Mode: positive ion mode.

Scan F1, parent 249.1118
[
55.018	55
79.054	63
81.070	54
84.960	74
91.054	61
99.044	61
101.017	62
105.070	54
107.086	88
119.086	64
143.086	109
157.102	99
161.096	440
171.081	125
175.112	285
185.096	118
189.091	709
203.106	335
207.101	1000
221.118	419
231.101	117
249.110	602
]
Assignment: No annotation. Eluted at 3.2 min.

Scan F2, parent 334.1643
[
81.070	11
95.086	14
105.070	12
107.049	331 = C7H7O+
121.101	13
133.065	542 = C9H9O+
145.065	100 = C10H9O+
145.101	14
147.117	11
159.118	14
161.059	53 = C10H9O2+
171.117	10
179.071	32
187.075	241 = C12H11O2+
205.086	126 = C12H13O3+
239.107	48 = C16H15O2+ (C2H9NO3 lost)
263.107	162 = C18H15O2+ (H9NO3 lost)
269.190	31
270.195	11
281.117	1000 = C18H17O3+ (2 H2O + NH3 lost)
282.121	78
315.197	40
]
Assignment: C18H24NO5+; most likely C18H20O5 as [M+NH4]+. No structure assigned. Eluted at 3.3 min.

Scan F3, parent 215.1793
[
56.900	36
63.027	37
84.960	174
86.060	41
95.086	56 = C7H11+
107.086	78 = C8H11+
117.093	36
119.086	96 = C9H11+ (C7H12 lost)
121.101	50 = C9H13+ (C7H10 lost)
131.085	83 = C10H11+ (C6H12 lost)
133.101	329 = C10H13+ (C6H10 lost)
145.101	265 = C11H13+ (C5H10 lost)
158.929	47
159.117	278 = C12H15+ (C4H8 lost)
167.024	43
173.096	59
176.939	68
183.072	187
187.111	63
187.148	68 = C14H19+ (C2H4 lost)
192.079	92
215.180	1000 = C16H23+ (precursor)
]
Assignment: Ion formula C16H23+; adduct and structure open. Possibly formed in the source. Eluted at 3.3 min.

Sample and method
Species: Rattus norvegicus
Mass spectrometer: Q Exactive
Preparation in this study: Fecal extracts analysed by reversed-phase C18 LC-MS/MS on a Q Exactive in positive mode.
Sample metadata: setting: chronic disruption of rhythms; material: feces; treatment: control diet
Title: ONR Primary - Rat - fecal
Keywords: ONR, Stool, metabolomics, sleep, GNPS
